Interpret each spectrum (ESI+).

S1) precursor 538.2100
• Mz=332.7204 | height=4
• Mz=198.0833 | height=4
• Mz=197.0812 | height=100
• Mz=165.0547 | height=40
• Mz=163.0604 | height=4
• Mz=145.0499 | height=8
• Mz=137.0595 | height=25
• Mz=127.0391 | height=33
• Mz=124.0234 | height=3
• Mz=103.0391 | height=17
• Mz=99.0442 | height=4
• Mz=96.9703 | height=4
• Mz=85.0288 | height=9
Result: C22H36NO14+; most likely C22H32O14 as [M+NH4]+. No structure assigned. Elutes at 1.2 min.
Peak assignments: 197.0812 C10H13O4+ | 165.0547 C9H9O3+ | 145.0499 C6H9O4+ | 137.0595 C8H9O2+ | 127.0391 C6H7O3+ | 103.0391 C4H7O3+ | 85.0288 C4H5O2+

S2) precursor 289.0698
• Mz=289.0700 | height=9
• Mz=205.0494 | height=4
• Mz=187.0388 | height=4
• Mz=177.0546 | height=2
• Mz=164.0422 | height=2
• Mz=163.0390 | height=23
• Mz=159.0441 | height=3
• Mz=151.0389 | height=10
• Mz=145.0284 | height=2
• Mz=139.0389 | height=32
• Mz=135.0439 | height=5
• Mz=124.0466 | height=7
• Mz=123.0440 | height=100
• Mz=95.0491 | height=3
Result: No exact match. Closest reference: 3`,4,4`,5,7-Pentahydroxyflavan, Oc1cc(O)c2c(c1)OC(c1ccc(O)c(O)c1)CC2O ([M+H]+ 291.0863), shifted by -2.0157 (-H2). So [M+H]+ of C15H12O6. The scaffold is a hypothesis. Elutes at 1.5 min.
Peak assignments: 289.0700 C15H13O6+ (precursor) | 205.0494 C11H9O4+ | 187.0388 C11H7O3+ | 177.0546 C10H9O3+ | 163.0390 C9H7O3+ | 159.0441 C10H7O2+ | 151.0389 C8H7O3+ | 145.0284 C9H5O2+ | 139.0389 C7H7O3+ | 135.0439 C8H7O2+ | 123.0440 C7H7O2+ | 95.0491 C6H7O+

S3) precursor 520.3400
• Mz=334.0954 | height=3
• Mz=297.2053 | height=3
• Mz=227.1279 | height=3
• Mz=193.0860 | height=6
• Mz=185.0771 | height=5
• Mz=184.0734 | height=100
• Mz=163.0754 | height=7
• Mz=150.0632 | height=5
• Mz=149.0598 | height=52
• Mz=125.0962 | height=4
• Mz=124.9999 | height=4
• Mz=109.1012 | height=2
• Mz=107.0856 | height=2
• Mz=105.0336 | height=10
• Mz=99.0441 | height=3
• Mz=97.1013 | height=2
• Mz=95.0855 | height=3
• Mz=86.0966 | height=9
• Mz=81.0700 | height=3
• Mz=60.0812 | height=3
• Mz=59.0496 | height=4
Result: Ion formula C26H51NO7P+; adduct and structure open. Likely class: Glycerophospholipids. Elutes at 3.9 min.
Peak assignments: 193.0860 C11H13O3+ | 184.0734 C5H15NO4P+ | 163.0754 C10H11O2+ | 149.0598 C9H9O2+ | 124.9999 C2H6O4P+ | 105.0336 C7H5O+ | 86.0966 C5H12N+

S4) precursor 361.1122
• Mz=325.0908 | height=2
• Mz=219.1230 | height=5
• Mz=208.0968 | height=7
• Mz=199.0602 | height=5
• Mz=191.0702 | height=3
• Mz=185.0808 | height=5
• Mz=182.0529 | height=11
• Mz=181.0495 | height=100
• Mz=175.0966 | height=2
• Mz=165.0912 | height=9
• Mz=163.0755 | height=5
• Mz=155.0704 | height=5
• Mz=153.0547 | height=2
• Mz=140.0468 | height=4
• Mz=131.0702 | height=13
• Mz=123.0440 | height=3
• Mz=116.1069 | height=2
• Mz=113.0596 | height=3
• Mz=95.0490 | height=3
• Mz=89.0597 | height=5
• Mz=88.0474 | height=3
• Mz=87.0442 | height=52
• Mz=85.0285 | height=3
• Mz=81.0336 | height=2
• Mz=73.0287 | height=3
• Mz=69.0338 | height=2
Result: Ion formula C15H21O10+; adduct and structure open. Another ion of the same compound would help confirm this. Elutes at 1.7 min.
Peak assignments: 199.0602 C9H11O5+ | 185.0808 C9H13O4+ | 181.0495 C9H9O4+ | 165.0912 C10H13O2+ | 163.0755 C10H11O2+ | 155.0704 C8H11O3+ | 131.0702 C6H11O3+ | 89.0597 C4H9O2+ | 87.0442 C4H7O2+

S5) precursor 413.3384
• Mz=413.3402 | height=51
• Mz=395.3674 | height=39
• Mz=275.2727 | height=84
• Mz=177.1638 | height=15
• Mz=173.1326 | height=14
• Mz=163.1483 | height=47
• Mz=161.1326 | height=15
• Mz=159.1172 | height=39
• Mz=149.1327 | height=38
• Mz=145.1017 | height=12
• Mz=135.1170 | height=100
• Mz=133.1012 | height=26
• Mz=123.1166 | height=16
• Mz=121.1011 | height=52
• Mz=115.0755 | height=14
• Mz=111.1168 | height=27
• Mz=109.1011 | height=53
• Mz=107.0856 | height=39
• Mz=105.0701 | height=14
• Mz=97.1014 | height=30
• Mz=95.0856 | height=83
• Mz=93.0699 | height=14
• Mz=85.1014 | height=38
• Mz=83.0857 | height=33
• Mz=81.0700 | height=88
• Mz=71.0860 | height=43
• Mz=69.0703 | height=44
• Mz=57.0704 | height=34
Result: Ion formula C28H45O2+; adduct and structure open. Elutes at 5.5 min.
Peak assignments: 413.3402 C28H45O2+ (precursor) | 275.2727 C20H35+ | 177.1638 C13H21+ | 173.1326 C13H17+ | 163.1483 C12H19+ | 161.1326 C12H17+ | 159.1172 C12H15+ | 149.1327 C11H17+ | 145.1017 C11H13+ | 135.1170 C10H15+ | 133.1012 C10H13+ | 123.1166 C9H15+ | 121.1011 C9H13+ | 115.0755 C6H11O2+ | 111.1168 C8H15+ | 109.1011 C8H13+ | 107.0856 C8H11+ | 105.0701 C8H9+ | 97.1014 C7H13+ | 95.0856 C7H11+ | 93.0699 C7H9+ | 85.1014 C6H13+ | 83.0857 C6H11+ | 81.0700 C6H9+ | 71.0860 C5H11+ | 69.0703 C5H9+ | 57.0704 C4H9+

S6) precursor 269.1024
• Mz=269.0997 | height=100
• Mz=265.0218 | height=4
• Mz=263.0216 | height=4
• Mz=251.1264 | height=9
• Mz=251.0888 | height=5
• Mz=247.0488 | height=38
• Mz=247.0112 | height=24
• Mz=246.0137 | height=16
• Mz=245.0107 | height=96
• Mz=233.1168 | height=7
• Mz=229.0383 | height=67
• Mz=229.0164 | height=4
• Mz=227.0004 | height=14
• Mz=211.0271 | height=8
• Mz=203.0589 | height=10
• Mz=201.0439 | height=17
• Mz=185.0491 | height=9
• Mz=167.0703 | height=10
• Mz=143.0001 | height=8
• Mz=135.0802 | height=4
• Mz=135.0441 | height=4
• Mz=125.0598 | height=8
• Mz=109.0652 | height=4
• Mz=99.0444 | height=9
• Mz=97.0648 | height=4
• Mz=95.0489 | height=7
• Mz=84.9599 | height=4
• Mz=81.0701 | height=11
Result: No confident match or formula. Elutes at 1.4 min.

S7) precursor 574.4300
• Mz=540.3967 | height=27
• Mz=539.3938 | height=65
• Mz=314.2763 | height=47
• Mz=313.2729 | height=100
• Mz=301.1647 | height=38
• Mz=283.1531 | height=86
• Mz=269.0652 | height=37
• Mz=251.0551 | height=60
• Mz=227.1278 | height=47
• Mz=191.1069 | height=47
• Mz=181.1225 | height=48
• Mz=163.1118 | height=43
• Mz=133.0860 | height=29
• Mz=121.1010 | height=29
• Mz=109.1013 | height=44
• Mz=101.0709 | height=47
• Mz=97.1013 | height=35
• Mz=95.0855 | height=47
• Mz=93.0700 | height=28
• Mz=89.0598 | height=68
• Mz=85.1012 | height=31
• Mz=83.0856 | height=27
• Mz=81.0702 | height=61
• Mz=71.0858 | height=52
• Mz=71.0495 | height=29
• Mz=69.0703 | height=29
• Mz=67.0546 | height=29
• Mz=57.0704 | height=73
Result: C31H60NO8+; most likely C31H56O8 as [M+NH4]+. No structure assigned. Elutes at 5.3 min.
Peak assignments: 539.3938 C31H55O7+ | 313.2729 C19H37O3+ | 301.1647 C15H25O6+ | 283.1531 C15H23O5+ | 227.1278 C12H19O4+ | 191.1069 C12H15O2+ | 181.1225 C11H17O2+ | 163.1118 C11H15O+ | 121.1010 C9H13+ | 109.1013 C8H13+ | 97.1013 C7H13+ | 95.0855 C7H11+ | 93.0700 C7H9+ | 85.1012 C6H13+ | 83.0856 C6H11+ | 81.0702 C6H9+ | 71.0858 C5H11+ | 71.0495 C4H7O+ | 69.0703 C5H9+ | 67.0546 C5H7+ | 57.0704 C4H9+

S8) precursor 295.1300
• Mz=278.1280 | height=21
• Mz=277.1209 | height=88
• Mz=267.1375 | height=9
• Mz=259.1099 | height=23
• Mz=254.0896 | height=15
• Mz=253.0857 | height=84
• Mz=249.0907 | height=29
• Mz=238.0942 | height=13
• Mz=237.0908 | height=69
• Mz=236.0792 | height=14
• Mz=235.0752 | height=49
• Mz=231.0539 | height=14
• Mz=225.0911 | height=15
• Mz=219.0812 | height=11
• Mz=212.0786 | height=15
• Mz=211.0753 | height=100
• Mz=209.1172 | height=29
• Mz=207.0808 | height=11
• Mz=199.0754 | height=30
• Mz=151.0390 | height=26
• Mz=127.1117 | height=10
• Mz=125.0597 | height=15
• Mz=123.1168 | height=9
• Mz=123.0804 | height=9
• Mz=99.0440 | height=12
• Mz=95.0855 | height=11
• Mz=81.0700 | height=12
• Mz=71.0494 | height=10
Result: C19H19O3+; most likely C19H18O3 as [M+H]+. No structure assigned. Elutes at 2.0 min.
Chance of each structure for C19H18O3 [M+H]+: 0.07 O=C1C=CCCc2ccc(O)c(c2)-c2cc(ccc2O)CC1 | 0.07 O=C1C=CCCCc2ccc(O)c(c2)-c2cc(ccc2O)C1 | 0.04 O=C1C=CCc2ccc(O)c(c2)-c2cc(ccc2O)CCC1 | 0.82 not listed
Peak assignments: 277.1209 C19H17O2+ | 267.1375 C18H19O2+ | 253.0857 C16H13O3+ | 249.0907 C17H13O2+ | 237.0908 C16H13O2+ | 235.0752 C16H11O2+ | 225.0911 C15H13O2+ | 219.0812 C16H11O+ | 211.0753 C14H11O2+ | 207.0808 C15H11O+ | 199.0754 C13H11O2+ | 151.0390 C8H7O3+ | 125.0597 C7H9O2+ | 99.0440 C5H7O2+ | 95.0855 C7H11+ | 81.0700 C6H9+ | 71.0494 C4H7O+

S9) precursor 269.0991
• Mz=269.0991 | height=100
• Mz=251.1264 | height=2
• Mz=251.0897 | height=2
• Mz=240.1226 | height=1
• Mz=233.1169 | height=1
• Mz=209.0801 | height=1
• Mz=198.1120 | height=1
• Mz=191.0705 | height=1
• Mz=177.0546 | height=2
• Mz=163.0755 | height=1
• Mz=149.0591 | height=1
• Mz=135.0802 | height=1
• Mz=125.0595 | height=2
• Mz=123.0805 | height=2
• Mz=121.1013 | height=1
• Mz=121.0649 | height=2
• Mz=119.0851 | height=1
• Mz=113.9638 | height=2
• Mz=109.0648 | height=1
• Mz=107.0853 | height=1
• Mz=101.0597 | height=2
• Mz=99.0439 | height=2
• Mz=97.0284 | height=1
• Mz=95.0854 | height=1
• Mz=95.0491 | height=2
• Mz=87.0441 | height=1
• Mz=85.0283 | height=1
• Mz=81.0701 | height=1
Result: Ion formula C11H18NaO6+; adduct and structure open. Another ion of the same compound would help confirm this. Elutes at 1.5 min.
Peak assignments: 269.0991 C11H18NaO6+ (precursor) | 251.0897 C11H16NaO5+ | 209.0801 C11H13O4+ | 191.0705 C11H11O3+ | 177.0546 C10H9O3+ | 163.0755 C10H11O2+ | 149.0591 C9H9O2+ | 135.0802 C9H11O+ | 125.0595 C7H9O2+ | 121.1013 C9H13+ | 121.0649 C8H9O+ | 119.0851 C9H11+ | 109.0648 C7H9O+ | 107.0853 C8H11+ | 101.0597 C5H9O2+ | 99.0439 C5H7O2+ | 97.0284 C5H5O2+ | 95.0854 C7H11+ | 95.0491 C6H7O+ | 87.0441 C4H7O2+ | 85.0283 C4H5O2+ | 81.0701 C6H9+

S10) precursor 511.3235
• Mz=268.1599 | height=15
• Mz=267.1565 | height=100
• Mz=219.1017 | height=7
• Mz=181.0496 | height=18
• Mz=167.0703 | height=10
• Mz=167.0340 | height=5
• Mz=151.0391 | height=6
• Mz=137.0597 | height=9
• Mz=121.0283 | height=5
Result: Ion formula C26H48NaO8+; adduct and structure open. Elutes at 2.2 min.
Peak assignments: 267.1565 C13H24NaO4+ | 219.1017 C13H15O3+ | 181.0496 C9H9O4+ | 167.0703 C9H11O3+ | 167.0340 C8H7O4+ | 151.0391 C8H7O3+ | 137.0597 C8H9O2+ | 121.0283 C7H5O2+

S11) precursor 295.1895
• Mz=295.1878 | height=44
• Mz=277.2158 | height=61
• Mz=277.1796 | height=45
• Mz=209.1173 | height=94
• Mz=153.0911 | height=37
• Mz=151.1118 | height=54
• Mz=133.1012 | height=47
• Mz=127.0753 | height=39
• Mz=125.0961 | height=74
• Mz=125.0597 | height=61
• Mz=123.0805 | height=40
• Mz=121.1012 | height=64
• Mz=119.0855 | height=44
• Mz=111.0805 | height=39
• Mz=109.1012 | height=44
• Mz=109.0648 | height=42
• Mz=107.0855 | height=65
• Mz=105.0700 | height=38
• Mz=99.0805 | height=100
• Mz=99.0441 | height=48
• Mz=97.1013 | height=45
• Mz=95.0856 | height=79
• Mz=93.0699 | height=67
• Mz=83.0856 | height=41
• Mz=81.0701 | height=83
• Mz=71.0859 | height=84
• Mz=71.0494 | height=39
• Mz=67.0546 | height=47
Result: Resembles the [M+H-H2O]+ spectrum of FA 18:3;O2 (m/z 293.2111); the precursor differs by +O -CH2. Ion formula C17H27O4+. Treat the relationship as a lead only. Elutes at 2.9 min.
Peak assignments: 295.1878 C17H27O4+ (precursor) | 277.1796 C17H25O3+ | 153.0911 C9H13O2+ | 151.1118 C10H15O+ | 133.1012 C10H13+ | 127.0753 C7H11O2+ | 125.0597 C7H9O2+ | 121.1012 C9H13+ | 119.0855 C9H11+ | 111.0805 C7H11O+ | 109.1012 C8H13+ | 109.0648 C7H9O+ | 107.0855 C8H11+ | 105.0700 C8H9+ | 99.0805 C6H11O+ | 99.0441 C5H7O2+ | 97.1013 C7H13+ | 95.0856 C7H11+ | 93.0699 C7H9+ | 83.0856 C6H11+ | 81.0701 C6H9+ | 71.0494 C4H7O+ | 67.0546 C5H7+

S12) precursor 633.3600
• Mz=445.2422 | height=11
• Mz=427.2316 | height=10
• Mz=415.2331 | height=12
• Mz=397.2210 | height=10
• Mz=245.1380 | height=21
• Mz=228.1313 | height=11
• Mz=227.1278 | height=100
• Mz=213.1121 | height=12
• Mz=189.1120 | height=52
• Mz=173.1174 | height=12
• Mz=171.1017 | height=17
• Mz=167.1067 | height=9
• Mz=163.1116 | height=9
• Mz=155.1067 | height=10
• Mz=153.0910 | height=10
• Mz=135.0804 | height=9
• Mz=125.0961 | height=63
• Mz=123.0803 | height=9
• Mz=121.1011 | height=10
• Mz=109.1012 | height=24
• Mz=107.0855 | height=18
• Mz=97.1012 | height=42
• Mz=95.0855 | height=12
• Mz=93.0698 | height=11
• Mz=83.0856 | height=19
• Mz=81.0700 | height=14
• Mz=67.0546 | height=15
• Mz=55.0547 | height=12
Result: Ion formula C30H53N2O12+; adduct and structure open. Another ion of the same compound would help confirm this. Elutes at 3.5 min.
Peak assignments: 415.2331 C21H35O8+ | 245.1380 C12H21O5+ | 227.1278 C12H19O4+ | 213.1121 C11H17O4+ | 189.1120 C9H17O4+ | 173.1174 C9H17O3+ | 171.1017 C9H15O3+ | 167.1067 C10H15O2+ | 163.1116 C11H15O+ | 155.1067 C9H15O2+ | 153.0910 C9H13O2+ | 135.0804 C9H11O+ | 121.1011 C9H13+ | 109.1012 C8H13+ | 107.0855 C8H11+ | 97.1012 C7H13+ | 95.0855 C7H11+ | 93.0698 C7H9+ | 83.0856 C6H11+ | 81.0700 C6H9+ | 67.0546 C5H7+ | 55.0547 C4H7+

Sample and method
Source: Homo sapiens
Mass spectrometer: Q Exactive
Material: arm skin swab
Method: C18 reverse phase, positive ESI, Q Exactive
Extract: ethanol-water (9:1)
Time: day 6
